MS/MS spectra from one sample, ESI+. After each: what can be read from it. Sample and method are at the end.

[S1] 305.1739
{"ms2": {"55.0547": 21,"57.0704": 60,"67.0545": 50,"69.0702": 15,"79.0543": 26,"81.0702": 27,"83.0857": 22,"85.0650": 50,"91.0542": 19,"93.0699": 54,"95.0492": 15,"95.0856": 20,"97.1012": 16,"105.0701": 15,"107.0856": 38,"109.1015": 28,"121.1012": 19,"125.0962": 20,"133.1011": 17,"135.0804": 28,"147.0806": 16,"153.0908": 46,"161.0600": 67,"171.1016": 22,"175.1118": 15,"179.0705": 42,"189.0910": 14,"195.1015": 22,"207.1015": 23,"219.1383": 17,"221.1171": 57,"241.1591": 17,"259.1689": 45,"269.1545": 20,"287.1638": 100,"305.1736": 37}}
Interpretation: Ion formula probably C18H25O4+. Observed at 5.6 min.
Assigned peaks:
- 55.0547 C4H7+
- 57.0704 C4H9+
- 67.0545 C5H7+
- 69.0702 C5H9+
- 79.0543 C6H7+
- 81.0702 C6H9+
- 83.0857 C6H11+
- 85.0650 C5H9O+
- 91.0542 C7H7+
- 93.0699 C7H9+
- 95.0492 C6H7O+
- 95.0856 C7H11+
- 97.1012 C7H13+
- 105.0701 C8H9+
- 107.0856 C8H11+ (loss of C10H14O4)
- 109.1015 C8H13+ (loss of C10H12O4)
- 121.1012 C9H13+ (loss of C9H12O4)
- 125.0962 C8H13O+ (loss of C10H12O3)
- 133.1011 C10H13+ (loss of C8H12O4)
- 135.0804 C9H11O+ (loss of C9H14O3)
- 147.0806 C10H11O+ (loss of C8H14O3)
- 153.0908 C9H13O2+ (loss of C9H12O2)
- 161.0600 C10H9O2+ (loss of C8H16O2)
- 171.1016 C9H15O3+ (loss of C9H10O)
- 175.1118 C12H15O+ (loss of C6H10O3)
- 179.0705 C10H11O3+ (loss of C8H14O)
- 189.0910 C12H13O2+ (loss of C6H12O2)
- 195.1015 C11H15O3+ (loss of C7H10O)
- 207.1015 C12H15O3+ (loss of C6H10O)
- 219.1383 C14H19O2+ (loss of C4H6O2)
- 221.1171 C13H17O3+ (loss of C5H8O)
- 241.1591 C17H21O+ (loss of CH2O2 + H2O)
- 259.1689 C17H23O2+ (loss of CH2O2)
- 269.1545 C18H21O2+ (loss of 2 H2O)
- 287.1638 C18H23O3+ (loss of H2O)
- 305.1736 C18H25O4+ (precursor)

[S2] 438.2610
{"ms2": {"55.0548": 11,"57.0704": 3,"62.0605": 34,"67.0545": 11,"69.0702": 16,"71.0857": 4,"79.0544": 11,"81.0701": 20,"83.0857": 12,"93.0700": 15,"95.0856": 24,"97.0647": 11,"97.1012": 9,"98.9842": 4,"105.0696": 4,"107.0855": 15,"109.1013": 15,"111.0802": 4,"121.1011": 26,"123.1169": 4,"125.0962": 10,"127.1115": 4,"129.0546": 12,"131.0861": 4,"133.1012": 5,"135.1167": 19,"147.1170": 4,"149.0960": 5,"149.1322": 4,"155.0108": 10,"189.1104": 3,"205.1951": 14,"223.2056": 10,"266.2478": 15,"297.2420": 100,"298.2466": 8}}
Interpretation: Level 3: LPE 15:1 | C20H40NO7P | [M+H]+. Double-bond position and branching are not determined. Observed at 5.6 min.
Assigned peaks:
- 55.0548 C4H7+
- 62.0605 C2H8NO+
- 67.0545 C5H7+
- 69.0702 C5H9+
- 71.0857 C5H11+
- 79.0544 C6H7+
- 81.0701 C6H9+
- 83.0857 C6H11+
- 93.0700 C7H9+
- 95.0856 C7H11+
- 97.0647 C6H9O+
- 97.1012 C7H13+
- 98.9842 H4O4P+
- 107.0855 C8H11+
- 109.1013 C8H13+
- 111.0802 C7H11O+
- 121.1011 C9H13+
- 123.1169 C9H15+
- 125.0962 C8H13O+
- 129.0546 C6H9O3+
- 131.0861 C10H11+
- 133.1012 C10H13+
- 135.1167 C10H15+
- 149.0960 C10H13O+
- 149.1322 C11H17+
- 155.0108 C3H8O5P+
- 205.1951 C15H25+
- 223.2056 C15H27O+
- 266.2478 C17H32NO+ (loss of C3H9O6P)
- 297.2420 C18H33O3+ (loss of C2H8NO4P)

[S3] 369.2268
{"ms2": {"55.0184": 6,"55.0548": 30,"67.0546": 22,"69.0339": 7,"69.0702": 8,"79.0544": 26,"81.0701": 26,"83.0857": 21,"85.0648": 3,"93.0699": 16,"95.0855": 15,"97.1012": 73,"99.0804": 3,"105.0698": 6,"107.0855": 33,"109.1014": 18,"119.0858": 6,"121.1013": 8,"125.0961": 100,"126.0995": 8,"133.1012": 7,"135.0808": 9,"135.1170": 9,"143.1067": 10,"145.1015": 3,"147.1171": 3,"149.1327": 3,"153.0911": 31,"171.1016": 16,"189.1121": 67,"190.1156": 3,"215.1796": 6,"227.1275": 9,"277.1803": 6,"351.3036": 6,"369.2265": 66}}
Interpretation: Composition C20H33O6+; not identified further. Observed at 5.6 min.
Assigned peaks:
- 55.0184 C3H3O+
- 55.0548 C4H7+
- 67.0546 C5H7+
- 69.0339 C4H5O+
- 69.0702 C5H9+
- 79.0544 C6H7+
- 81.0701 C6H9+
- 83.0857 C6H11+
- 93.0699 C7H9+
- 95.0855 C7H11+
- 97.1012 C7H13+
- 105.0698 C8H9+
- 107.0855 C8H11+
- 109.1014 C8H13+
- 119.0858 C9H11+
- 121.1013 C9H13+
- 125.0961 C8H13O+
- 133.1012 C10H13+
- 135.0808 C9H11O+
- 135.1170 C10H15+
- 143.1067 C8H15O2+
- 153.0911 C9H13O2+
- 171.1016 C9H15O3+ (loss of C11H18O3)
- 189.1121 C9H17O4+ (loss of C11H16O2)
- 215.1796 C16H23+ (loss of C4H10O6)
- 227.1275 C12H19O4+ (loss of C8H14O2)
- 277.1803 C17H25O3+ (loss of C3H8O3)
- 369.2265 C20H33O6+ (precursor)

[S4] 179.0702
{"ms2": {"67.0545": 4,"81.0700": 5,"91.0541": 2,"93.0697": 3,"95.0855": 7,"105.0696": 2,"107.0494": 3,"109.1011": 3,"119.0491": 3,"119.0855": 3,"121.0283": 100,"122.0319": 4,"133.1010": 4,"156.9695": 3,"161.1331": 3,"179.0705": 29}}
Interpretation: Composition C10H11O3+; not identified further. Observed at 5.7 min.
Assigned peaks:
- 81.0700 C6H9+ (loss of C4H2O3)
- 95.0855 C7H11+ (loss of C3O3)
- 121.0283 C7H5O2+ (loss of C3H6O)
- 179.0705 C10H11O3+ (precursor)

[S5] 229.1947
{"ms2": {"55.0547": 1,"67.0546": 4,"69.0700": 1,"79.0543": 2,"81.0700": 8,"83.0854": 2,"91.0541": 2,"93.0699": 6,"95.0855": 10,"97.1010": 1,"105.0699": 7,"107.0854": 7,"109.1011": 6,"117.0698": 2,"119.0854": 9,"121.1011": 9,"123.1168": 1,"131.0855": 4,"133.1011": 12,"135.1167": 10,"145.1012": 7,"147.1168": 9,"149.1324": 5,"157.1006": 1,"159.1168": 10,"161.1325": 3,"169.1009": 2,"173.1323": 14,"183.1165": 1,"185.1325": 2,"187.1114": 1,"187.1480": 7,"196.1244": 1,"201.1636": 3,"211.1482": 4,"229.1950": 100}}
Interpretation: Composition C17H25+; not identified further. Observed at 5.7 min.
Assigned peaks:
- 55.0547 C4H7+ (loss of C13H18)
- 67.0546 C5H7+ (loss of C12H18)
- 69.0700 C5H9+ (loss of C12H16)
- 79.0543 C6H7+ (loss of C11H18)
- 81.0700 C6H9+ (loss of C11H16)
- 83.0854 C6H11+ (loss of C11H14)
- 91.0541 C7H7+ (loss of C10H18)
- 93.0699 C7H9+ (loss of C10H16)
- 95.0855 C7H11+ (loss of C10H14)
- 105.0699 C8H9+ (loss of C9H16)
- 107.0854 C8H11+ (loss of C9H14)
- 109.1011 C8H13+ (loss of C9H12)
- 117.0698 C9H9+ (loss of C8H16)
- 119.0854 C9H11+ (loss of C8H14)
- 121.1011 C9H13+ (loss of C8H12)
- 123.1168 C9H15+ (loss of C8H10)
- 131.0855 C10H11+ (loss of C7H14)
- 133.1011 C10H13+ (loss of C7H12)
- 135.1167 C10H15+ (loss of C7H10)
- 145.1012 C11H13+ (loss of C6H12)
- 147.1168 C11H15+ (loss of C6H10)
- 149.1324 C11H17+ (loss of C6H8)
- 157.1006 C12H13+ (loss of C5H12)
- 159.1168 C12H15+ (loss of C5H10)
- 161.1325 C12H17+ (loss of C5H8)
- 173.1323 C13H17+ (loss of C4H8)
- 185.1325 C14H17+ (loss of C3H8)
- 187.1480 C14H19+ (loss of C3H6)
- 201.1636 C15H21+ (loss of C2H4)
- 229.1950 C17H25+ (precursor)

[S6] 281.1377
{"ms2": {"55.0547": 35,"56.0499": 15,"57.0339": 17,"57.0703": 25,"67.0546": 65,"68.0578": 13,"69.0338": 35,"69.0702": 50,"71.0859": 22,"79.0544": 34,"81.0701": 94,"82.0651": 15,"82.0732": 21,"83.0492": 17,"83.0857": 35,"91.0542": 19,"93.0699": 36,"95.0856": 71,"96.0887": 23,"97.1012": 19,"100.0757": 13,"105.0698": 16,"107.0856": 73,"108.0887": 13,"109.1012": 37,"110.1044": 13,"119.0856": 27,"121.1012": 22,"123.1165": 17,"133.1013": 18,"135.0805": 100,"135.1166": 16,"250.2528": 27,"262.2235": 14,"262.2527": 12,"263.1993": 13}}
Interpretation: Composition C15H21O5+; not identified further. Observed at 5.6 min.
Assigned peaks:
- 55.0547 C4H7+
- 57.0339 C3H5O+
- 57.0703 C4H9+
- 67.0546 C5H7+
- 69.0338 C4H5O+
- 69.0702 C5H9+
- 71.0859 C5H11+
- 79.0544 C6H7+
- 81.0701 C6H9+
- 83.0492 C5H7O+ (loss of C10H14O4)
- 83.0857 C6H11+ (loss of C9H10O5)
- 91.0542 C7H7+ (loss of C8H14O5)
- 93.0699 C7H9+ (loss of C8H12O5)
- 95.0856 C7H11+ (loss of C8H10O5)
- 97.1012 C7H13+ (loss of C8H8O5)
- 105.0698 C8H9+ (loss of C7H12O5)
- 107.0856 C8H11+ (loss of C7H10O5)
- 109.1012 C8H13+ (loss of C7H8O5)
- 119.0856 C9H11+ (loss of C6H10O5)
- 121.1012 C9H13+ (loss of C6H8O5)
- 123.1165 C9H15+ (loss of C6H6O5)
- 133.1013 C10H13+ (loss of C5H8O5)
- 135.0805 C9H11O+ (loss of C6H10O4)
- 135.1166 C10H15+ (loss of C5H6O5)

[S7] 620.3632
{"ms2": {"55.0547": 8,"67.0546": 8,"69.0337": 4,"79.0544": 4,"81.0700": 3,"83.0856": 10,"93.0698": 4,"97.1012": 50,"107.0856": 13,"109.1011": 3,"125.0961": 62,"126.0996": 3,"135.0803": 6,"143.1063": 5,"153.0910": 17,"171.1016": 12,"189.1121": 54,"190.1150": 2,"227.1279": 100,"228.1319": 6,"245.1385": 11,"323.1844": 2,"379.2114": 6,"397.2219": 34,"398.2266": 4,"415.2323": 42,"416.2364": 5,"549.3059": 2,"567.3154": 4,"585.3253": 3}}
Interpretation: Ion formula probably C30H54NO12+. Observed at 5.6 min.
Assigned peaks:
- 55.0547 C4H7+
- 67.0546 C5H7+
- 83.0856 C6H11+
- 97.1012 C7H13+
- 107.0856 C8H11+
- 125.0961 C8H13O+
- 135.0803 C9H11O+
- 143.1063 C8H15O2+
- 153.0910 C9H13O2+
- 171.1016 C9H15O3+
- 189.1121 C9H17O4+
- 227.1279 C12H19O4+
- 245.1385 C12H21O5+
- 397.2219 C21H33O7+
- 415.2323 C21H35O8+
- 567.3154 C30H47O10+ (loss of 2 H2O + NH3)

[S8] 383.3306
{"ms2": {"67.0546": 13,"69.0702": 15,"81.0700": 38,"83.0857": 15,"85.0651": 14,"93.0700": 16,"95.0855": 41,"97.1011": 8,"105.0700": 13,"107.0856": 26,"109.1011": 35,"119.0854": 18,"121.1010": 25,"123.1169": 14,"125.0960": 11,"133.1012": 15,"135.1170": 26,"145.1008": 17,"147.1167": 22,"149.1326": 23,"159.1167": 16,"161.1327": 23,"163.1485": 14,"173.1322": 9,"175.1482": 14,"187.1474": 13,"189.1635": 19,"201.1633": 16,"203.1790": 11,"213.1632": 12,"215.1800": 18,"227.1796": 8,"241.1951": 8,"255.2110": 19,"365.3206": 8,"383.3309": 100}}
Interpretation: Composition C27H43O+; not identified further. Observed at 5.6 min.
Assigned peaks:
- 67.0546 C5H7+
- 69.0702 C5H9+
- 81.0700 C6H9+
- 83.0857 C6H11+
- 85.0651 C5H9O+
- 93.0700 C7H9+
- 95.0855 C7H11+
- 97.1011 C7H13+
- 105.0700 C8H9+
- 107.0856 C8H11+
- 109.1011 C8H13+
- 119.0854 C9H11+
- 121.1010 C9H13+
- 123.1169 C9H15+
- 125.0960 C8H13O+
- 133.1012 C10H13+
- 135.1170 C10H15+
- 145.1008 C11H13+
- 147.1167 C11H15+
- 149.1326 C11H17+
- 159.1167 C12H15+
- 161.1327 C12H17+
- 163.1485 C12H19+
- 173.1322 C13H17+
- 175.1482 C13H19+
- 187.1474 C14H19+ (loss of C13H24O)
- 189.1635 C14H21+ (loss of C13H22O)
- 201.1633 C15H21+ (loss of C12H22O)
- 203.1790 C15H23+ (loss of C12H20O)
- 213.1632 C16H21+ (loss of C11H22O)
- 215.1800 C16H23+ (loss of C11H20O)
- 227.1796 C17H23+ (loss of C10H20O)
- 241.1951 C18H25+ (loss of C9H18O)
- 255.2110 C19H27+ (loss of C8H16O)
- 365.3206 C27H41+ (loss of H2O)
- 383.3309 C27H43O+ (precursor)

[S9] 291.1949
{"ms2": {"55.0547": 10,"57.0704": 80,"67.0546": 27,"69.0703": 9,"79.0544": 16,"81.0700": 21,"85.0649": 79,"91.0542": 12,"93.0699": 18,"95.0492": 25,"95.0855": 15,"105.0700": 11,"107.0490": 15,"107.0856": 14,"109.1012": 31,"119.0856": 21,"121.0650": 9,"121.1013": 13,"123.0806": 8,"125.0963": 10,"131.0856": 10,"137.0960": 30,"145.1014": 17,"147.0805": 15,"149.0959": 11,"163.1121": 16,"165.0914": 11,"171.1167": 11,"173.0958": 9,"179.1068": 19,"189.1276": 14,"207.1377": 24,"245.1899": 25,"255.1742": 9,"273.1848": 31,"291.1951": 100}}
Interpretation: Composition C18H27O3+; not identified further. Observed at 5.6 min.
Assigned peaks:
- 55.0547 C4H7+
- 57.0704 C4H9+
- 67.0546 C5H7+
- 69.0703 C5H9+
- 79.0544 C6H7+
- 81.0700 C6H9+
- 85.0649 C5H9O+
- 91.0542 C7H7+
- 93.0699 C7H9+ (loss of C11H18O3)
- 95.0492 C6H7O+ (loss of C12H20O2)
- 95.0855 C7H11+ (loss of C11H16O3)
- 105.0700 C8H9+ (loss of C10H18O3)
- 107.0490 C7H7O+ (loss of C11H20O2)
- 107.0856 C8H11+ (loss of C10H16O3)
- 109.1012 C8H13+ (loss of C10H14O3)
- 119.0856 C9H11+ (loss of C9H16O3)
- 121.0650 C8H9O+ (loss of C10H18O2)
- 121.1013 C9H13+ (loss of C9H14O3)
- 123.0806 C8H11O+ (loss of C10H16O2)
- 125.0963 C8H13O+ (loss of C10H14O2)
- 131.0856 C10H11+ (loss of C8H16O3)
- 137.0960 C9H13O+ (loss of C9H14O2)
- 145.1014 C11H13+ (loss of C7H14O3)
- 147.0805 C10H11O+ (loss of C8H16O2)
- 149.0959 C10H13O+ (loss of C8H14O2)
- 163.1121 C11H15O+ (loss of C7H12O2)
- 165.0914 C10H13O2+ (loss of C8H14O)
- 171.1167 C13H15+ (loss of C5H12O3)
- 173.0958 C12H13O+ (loss of C6H14O2)
- 179.1068 C11H15O2+ (loss of C7H12O)
- 189.1276 C13H17O+ (loss of C5H10O2)
- 207.1377 C13H19O2+ (loss of C5H8O)
- 245.1899 C17H25O+ (loss of CH2O2)
- 255.1742 C18H23O+ (loss of 2 H2O)
- 273.1848 C18H25O2+ (loss of H2O)
- 291.1951 C18H27O3+ (precursor)

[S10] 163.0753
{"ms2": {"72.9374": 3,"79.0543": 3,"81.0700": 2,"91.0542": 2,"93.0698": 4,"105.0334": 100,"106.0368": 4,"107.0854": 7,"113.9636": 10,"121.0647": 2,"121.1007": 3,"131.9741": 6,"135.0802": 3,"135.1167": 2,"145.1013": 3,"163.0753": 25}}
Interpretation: Composition C10H11O2+; not identified further. Observed at 5.7 min.
Candidates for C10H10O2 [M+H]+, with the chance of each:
- 0.38 Allyl benzoate, C=CCOC(=O)c1ccccc1
- 0.10 Benzoylacetone, CC(=O)CC(=O)c1ccccc1
- 0.06 cyclopropyl benzoate, O=C(OC1CC1)c1ccccc1
- 0.46 something else
Assigned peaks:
- 93.0698 C7H9+ (loss of C3H2O2)
- 105.0334 C7H5O+ (loss of C3H6O)
- 107.0854 C8H11+ (loss of C2O2)
- 163.0753 C10H11O2+ (precursor)

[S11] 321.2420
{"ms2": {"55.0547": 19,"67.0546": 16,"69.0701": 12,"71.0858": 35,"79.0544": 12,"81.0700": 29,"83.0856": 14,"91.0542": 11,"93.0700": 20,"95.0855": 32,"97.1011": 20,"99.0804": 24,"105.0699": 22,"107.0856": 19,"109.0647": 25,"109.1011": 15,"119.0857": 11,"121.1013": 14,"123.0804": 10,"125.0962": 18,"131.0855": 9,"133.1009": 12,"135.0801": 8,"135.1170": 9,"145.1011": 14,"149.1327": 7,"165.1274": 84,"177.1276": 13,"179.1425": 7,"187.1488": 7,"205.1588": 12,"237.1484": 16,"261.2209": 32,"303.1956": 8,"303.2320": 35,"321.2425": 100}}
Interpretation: Level 3: related to the [M+H-2H2O]+ ion of 8-hydroxy-8-(3-octyloxiran-2-yl)octanoic acid, CCCCCCCCC1OC1C(O)CCCCCCC(=O)O, with +C2H2O (+42.0106 Da). 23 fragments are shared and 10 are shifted. That gives C20H33O3+. The scaffold is a hypothesis. Observed at 5.6 min.
Assigned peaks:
- 55.0547 C4H7+
- 67.0546 C5H7+
- 69.0701 C5H9+
- 71.0858 C5H11+
- 79.0544 C6H7+
- 81.0700 C6H9+
- 83.0856 C6H11+
- 91.0542 C7H7+
- 93.0700 C7H9+
- 95.0855 C7H11+
- 97.1011 C7H13+
- 99.0804 C6H11O+
- 105.0699 C8H9+
- 107.0856 C8H11+
- 109.0647 C7H9O+
- 109.1011 C8H13+
- 119.0857 C9H11+
- 121.1013 C9H13+
- 123.0804 C8H11O+ (loss of C12H22O2)
- 125.0962 C8H13O+ (loss of C12H20O2)
- 131.0855 C10H11+ (loss of C10H22O3)
- 133.1009 C10H13+ (loss of C10H20O3)
- 135.0801 C9H11O+ (loss of C11H22O2)
- 135.1170 C10H15+ (loss of C10H18O3)
- 145.1011 C11H13+ (loss of C9H20O3)
- 149.1327 C11H17+ (loss of C9H16O3)
- 165.1274 C11H17O+ (loss of C9H16O2)
- 177.1276 C12H17O+ (loss of C8H16O2)
- 179.1425 C12H19O+ (loss of C8H14O2)
- 187.1488 C14H19+ (loss of C6H14O3)
- 237.1484 C14H21O3+ (loss of C6H12)
- 261.2209 C18H29O+ (loss of C2H4O2)
- 303.2320 C20H31O2+ (loss of H2O)
- 321.2425 C20H33O3+ (precursor)

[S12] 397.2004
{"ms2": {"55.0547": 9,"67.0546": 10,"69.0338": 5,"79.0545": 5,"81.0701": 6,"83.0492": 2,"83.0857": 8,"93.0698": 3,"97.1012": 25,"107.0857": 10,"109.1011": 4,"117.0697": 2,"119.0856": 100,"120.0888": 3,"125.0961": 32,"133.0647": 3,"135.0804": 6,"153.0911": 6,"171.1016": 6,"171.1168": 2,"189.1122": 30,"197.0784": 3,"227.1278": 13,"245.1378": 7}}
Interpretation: Level 4: C24H29O5+. Observed at 5.6 min.
Assigned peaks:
- 55.0547 C4H7+
- 67.0546 C5H7+
- 69.0338 C4H5O+
- 79.0545 C6H7+
- 81.0701 C6H9+
- 83.0857 C6H11+
- 97.1012 C7H13+
- 107.0857 C8H11+
- 119.0856 C9H11+
- 125.0961 C8H13O+
- 135.0804 C9H11O+
- 153.0911 C9H13O2+
- 171.1016 C9H15O3+
- 189.1122 C9H17O4+
- 227.1278 C12H19O4+ (loss of C12H10O)
- 245.1378 C12H21O5+ (loss of C12H8)

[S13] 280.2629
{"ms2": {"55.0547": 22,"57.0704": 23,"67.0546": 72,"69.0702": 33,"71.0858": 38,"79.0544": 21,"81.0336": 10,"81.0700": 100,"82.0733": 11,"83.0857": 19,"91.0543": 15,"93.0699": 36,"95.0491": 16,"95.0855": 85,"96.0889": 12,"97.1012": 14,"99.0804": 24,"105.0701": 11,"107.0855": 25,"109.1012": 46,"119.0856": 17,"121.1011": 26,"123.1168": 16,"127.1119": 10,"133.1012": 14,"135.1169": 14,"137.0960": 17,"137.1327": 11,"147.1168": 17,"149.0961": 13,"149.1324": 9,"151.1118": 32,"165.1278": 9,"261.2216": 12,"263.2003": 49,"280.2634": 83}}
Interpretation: Composition C18H34NO+; not identified further. Observed at 5.6 min.
Assigned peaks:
- 55.0547 C4H7+
- 57.0704 C4H9+
- 67.0546 C5H7+
- 69.0702 C5H9+
- 71.0858 C5H11+
- 79.0544 C6H7+
- 81.0336 C5H5O+ (loss of C13H29N)
- 81.0700 C6H9+ (loss of C12H25NO)
- 83.0857 C6H11+ (loss of C12H23NO)
- 91.0543 C7H7+ (loss of C11H27NO)
- 93.0699 C7H9+ (loss of C11H25NO)
- 95.0491 C6H7O+ (loss of C12H27N)
- 95.0855 C7H11+ (loss of C11H23NO)
- 97.1012 C7H13+ (loss of C11H21NO)
- 99.0804 C6H11O+ (loss of C12H23N)
- 105.0701 C8H9+ (loss of C10H25NO)
- 107.0855 C8H11+ (loss of C10H23NO)
- 109.1012 C8H13+ (loss of C10H21NO)
- 119.0856 C9H11+ (loss of C9H23NO)
- 121.1011 C9H13+ (loss of C9H21NO)
- 123.1168 C9H15+ (loss of C9H19NO)
- 127.1119 C8H15O+ (loss of C10H19N)
- 133.1012 C10H13+ (loss of C8H21NO)
- 135.1169 C10H15+ (loss of C8H19NO)
- 137.0960 C9H13O+ (loss of C9H21N)
- 137.1327 C10H17+ (loss of C8H17NO)
- 147.1168 C11H15+ (loss of C7H19NO)
- 149.0961 C10H13O+ (loss of C8H21N)
- 149.1324 C11H17+ (loss of C7H17NO)
- 151.1118 C10H15O+ (loss of C8H19N)
- 165.1278 C11H17O+ (loss of C7H17N)
- 280.2634 C18H34NO+ (precursor)

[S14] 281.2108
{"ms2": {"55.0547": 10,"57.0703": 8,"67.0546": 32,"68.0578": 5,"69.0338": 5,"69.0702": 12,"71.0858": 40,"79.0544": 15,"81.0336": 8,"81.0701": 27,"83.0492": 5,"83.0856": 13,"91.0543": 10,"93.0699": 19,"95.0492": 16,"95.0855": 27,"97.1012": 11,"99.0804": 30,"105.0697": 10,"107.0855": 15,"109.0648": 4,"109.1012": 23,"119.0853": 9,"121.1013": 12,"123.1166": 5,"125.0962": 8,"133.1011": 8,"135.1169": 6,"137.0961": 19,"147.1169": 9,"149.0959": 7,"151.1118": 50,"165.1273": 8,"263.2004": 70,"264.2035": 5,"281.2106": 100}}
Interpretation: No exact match. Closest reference: FA 18:3;O2 ([M+H-H2O]+ 293.2111), shifted by -12.0000 (-C). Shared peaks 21, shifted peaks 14. Ion formula C17H29O3+. Treat the relationship as a lead only. Observed at 5.6 min.
Assigned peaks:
- 55.0547 C4H7+
- 57.0703 C4H9+
- 67.0546 C5H7+
- 69.0338 C4H5O+
- 69.0702 C5H9+
- 71.0858 C5H11+
- 79.0544 C6H7+
- 81.0336 C5H5O+
- 81.0701 C6H9+
- 83.0492 C5H7O+ (loss of C12H22O2)
- 83.0856 C6H11+ (loss of C11H18O3)
- 91.0543 C7H7+ (loss of C10H22O3)
- 93.0699 C7H9+ (loss of C10H20O3)
- 95.0492 C6H7O+ (loss of C11H22O2)
- 95.0855 C7H11+ (loss of C10H18O3)
- 97.1012 C7H13+ (loss of C10H16O3)
- 99.0804 C6H11O+ (loss of C11H18O2)
- 105.0697 C8H9+ (loss of C9H20O3)
- 107.0855 C8H11+ (loss of C9H18O3)
- 109.0648 C7H9O+ (loss of C10H20O2)
- 109.1012 C8H13+ (loss of C9H16O3)
- 119.0853 C9H11+ (loss of C8H18O3)
- 121.1013 C9H13+ (loss of C8H16O3)
- 123.1166 C9H15+ (loss of C8H14O3)
- 125.0962 C8H13O+ (loss of C9H16O2)
- 133.1011 C10H13+ (loss of C7H16O3)
- 135.1169 C10H15+ (loss of C7H14O3)
- 137.0961 C9H13O+ (loss of C8H16O2)
- 147.1169 C11H15+ (loss of C6H14O3)
- 149.0959 C10H13O+ (loss of C7H16O2)
- 151.1118 C10H15O+ (loss of C7H14O2)
- 165.1273 C11H17O+ (loss of C6H12O2)
- 263.2004 C17H27O2+ (loss of H2O)
- 281.2106 C17H29O3+ (precursor)

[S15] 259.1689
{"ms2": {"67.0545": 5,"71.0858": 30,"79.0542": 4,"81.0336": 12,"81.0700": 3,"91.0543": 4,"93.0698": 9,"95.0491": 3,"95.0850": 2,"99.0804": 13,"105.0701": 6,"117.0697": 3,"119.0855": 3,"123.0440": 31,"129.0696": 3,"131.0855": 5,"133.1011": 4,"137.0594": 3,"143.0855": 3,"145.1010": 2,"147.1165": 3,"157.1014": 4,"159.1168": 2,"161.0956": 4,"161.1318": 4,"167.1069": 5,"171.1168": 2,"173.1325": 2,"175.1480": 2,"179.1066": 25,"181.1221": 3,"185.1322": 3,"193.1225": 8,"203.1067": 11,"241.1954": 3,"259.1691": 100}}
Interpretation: Composition C17H23O2+; not identified further. Observed at 5.6 min.
Assigned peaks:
- 67.0545 C5H7+ (loss of C12H16O2)
- 71.0858 C5H11+ (loss of C12H12O2)
- 79.0542 C6H7+ (loss of C11H16O2)
- 81.0336 C5H5O+ (loss of C12H18O)
- 81.0700 C6H9+ (loss of C11H14O2)
- 91.0543 C7H7+ (loss of C10H16O2)
- 93.0698 C7H9+ (loss of C10H14O2)
- 95.0491 C6H7O+ (loss of C11H16O)
- 95.0850 C7H11+ (loss of C10H12O2)
- 99.0804 C6H11O+ (loss of C11H12O)
- 105.0701 C8H9+ (loss of C9H14O2)
- 117.0697 C9H9+ (loss of C8H14O2)
- 119.0855 C9H11+ (loss of C8H12O2)
- 123.0440 C7H7O2+ (loss of C10H16)
- 129.0696 C10H9+ (loss of C7H14O2)
- 131.0855 C10H11+ (loss of C7H12O2)
- 133.1011 C10H13+ (loss of C7H10O2)
- 137.0594 C8H9O2+ (loss of C9H14)
- 143.0855 C11H11+ (loss of C6H12O2)
- 145.1010 C11H13+ (loss of C6H10O2)
- 147.1165 C11H15+ (loss of C6H8O2)
- 157.1014 C12H13+ (loss of C5H10O2)
- 159.1168 C12H15+ (loss of C5H8O2)
- 161.0956 C11H13O+ (loss of C6H10O)
- 161.1318 C12H17+ (loss of C5H6O2)
- 167.1069 C10H15O2+ (loss of C7H8)
- 171.1168 C13H15+ (loss of C4H8O2)
- 173.1325 C13H17+ (loss of C4H6O2)
- 175.1480 C13H19+ (loss of C4H4O2)
- 179.1066 C11H15O2+ (loss of C6H8)
- 181.1221 C11H17O2+ (loss of C6H6)
- 185.1322 C14H17+ (loss of C3H6O2)
- 193.1225 C12H17O2+ (loss of C5H6)
- 203.1067 C13H15O2+ (loss of C4H8)
- 259.1691 C17H23O2+ (precursor)

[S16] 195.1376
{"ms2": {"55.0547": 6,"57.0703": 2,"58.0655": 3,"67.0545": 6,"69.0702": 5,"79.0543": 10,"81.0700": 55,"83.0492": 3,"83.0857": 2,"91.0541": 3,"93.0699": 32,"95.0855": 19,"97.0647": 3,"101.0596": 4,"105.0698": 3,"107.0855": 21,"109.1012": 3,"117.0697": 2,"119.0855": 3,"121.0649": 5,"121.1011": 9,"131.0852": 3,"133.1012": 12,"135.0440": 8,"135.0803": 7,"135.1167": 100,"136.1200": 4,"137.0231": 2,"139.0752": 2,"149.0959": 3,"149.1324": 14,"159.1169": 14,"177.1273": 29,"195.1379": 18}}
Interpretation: Composition C12H19O2+; not identified further. Observed at 5.7 min.
Assigned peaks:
- 55.0547 C4H7+ (loss of C8H12O2)
- 67.0545 C5H7+ (loss of C7H12O2)
- 69.0702 C5H9+ (loss of C7H10O2)
- 79.0543 C6H7+ (loss of C6H12O2)
- 81.0700 C6H9+ (loss of C6H10O2)
- 93.0699 C7H9+ (loss of C5H10O2)
- 95.0855 C7H11+ (loss of C5H8O2)
- 101.0596 C5H9O2+ (loss of C7H10)
- 107.0855 C8H11+ (loss of C4H8O2)
- 121.0649 C8H9O+ (loss of C4H10O)
- 121.1011 C9H13+ (loss of C3H6O2)
- 133.1012 C10H13+ (loss of C2H6O2)
- 135.0803 C9H11O+ (loss of C3H8O)
- 135.1167 C10H15+ (loss of C2H4O2)
- 149.1324 C11H17+ (loss of CH2O2)
- 159.1169 C12H15+ (loss of 2 H2O)
- 177.1273 C12H17O+ (loss of H2O)
- 195.1379 C12H19O2+ (precursor)

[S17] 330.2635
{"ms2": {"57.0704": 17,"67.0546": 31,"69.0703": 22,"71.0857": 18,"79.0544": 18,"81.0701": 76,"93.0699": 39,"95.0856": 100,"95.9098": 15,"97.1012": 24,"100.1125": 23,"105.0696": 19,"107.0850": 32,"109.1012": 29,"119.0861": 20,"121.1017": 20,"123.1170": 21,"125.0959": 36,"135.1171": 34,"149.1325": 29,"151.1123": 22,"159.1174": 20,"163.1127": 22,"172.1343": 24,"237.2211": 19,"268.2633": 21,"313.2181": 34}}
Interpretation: Composition C18H36NO4+; not identified further. Observed at 5.6 min.
Assigned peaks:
- 57.0704 C4H9+
- 67.0546 C5H7+
- 69.0703 C5H9+
- 71.0857 C5H11+
- 79.0544 C6H7+
- 81.0701 C6H9+
- 93.0699 C7H9+
- 95.0856 C7H11+
- 97.1012 C7H13+
- 105.0696 C8H9+
- 107.0850 C8H11+
- 109.1012 C8H13+
- 119.0861 C9H11+
- 121.1017 C9H13+
- 123.1170 C9H15+
- 125.0959 C8H13O+
- 135.1171 C10H15+ (loss of C8H21NO4)
- 149.1325 C11H17+ (loss of C7H19NO4)
- 151.1123 C10H15O+ (loss of C8H21NO3)
- 159.1174 C12H15+ (loss of C6H21NO4)
- 163.1127 C11H15O+ (loss of C7H21NO3)
- 237.2211 C16H29O+ (loss of C2H7NO3)
- 268.2633 C17H34NO+ (loss of CH2O3)

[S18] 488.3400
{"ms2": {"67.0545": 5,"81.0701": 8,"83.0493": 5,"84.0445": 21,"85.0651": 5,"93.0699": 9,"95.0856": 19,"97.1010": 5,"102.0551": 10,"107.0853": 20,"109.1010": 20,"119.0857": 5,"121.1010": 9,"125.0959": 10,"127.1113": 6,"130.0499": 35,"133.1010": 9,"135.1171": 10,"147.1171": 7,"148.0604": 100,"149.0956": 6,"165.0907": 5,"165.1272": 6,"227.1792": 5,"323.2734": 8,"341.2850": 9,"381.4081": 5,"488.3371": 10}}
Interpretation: Best formula C26H49NO5S as [M+H]+; not identified further. Observed at 5.7 min.
Assigned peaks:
- 67.0545 C5H7+
- 81.0701 C6H9+
- 83.0493 C5H7O+
- 84.0445 C4H6NO+
- 85.0651 C5H9O+
- 93.0699 C7H9+
- 95.0856 C7H11+
- 97.1010 C7H13+
- 102.0551 C4H8NO2+
- 107.0853 C8H11+
- 109.1010 C8H13+
- 119.0857 C9H11+
- 121.1010 C9H13+
- 125.0959 C8H13O+
- 127.1113 C8H15O+
- 130.0499 C5H8NO3+
- 133.1010 C10H13+
- 135.1171 C10H15+
- 147.1171 C11H15+
- 148.0604 C5H10NO4+
- 149.0956 C10H13O+
- 165.0907 C10H13O2+
- 165.1272 C11H17O+
- 227.1792 C17H23+
- 323.2734 C24H35+ (loss of C2H15NO5S)
- 341.2850 C24H37O+ (loss of C2H13NO4S)
- 488.3371 C26H50NO5S+ (precursor)

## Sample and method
Species: Homo sapiens
Instrument: Q Exactive
Preparation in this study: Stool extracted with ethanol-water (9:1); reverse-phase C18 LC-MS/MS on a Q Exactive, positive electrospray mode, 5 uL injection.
This injection: time: visit 1; method: C18 reverse phase, positive mode, Q Exactive; treatment: sleep restriction/sleep loss; extract: ethanol-water (9:1); material: stool
Project: ONR Primary - Stool
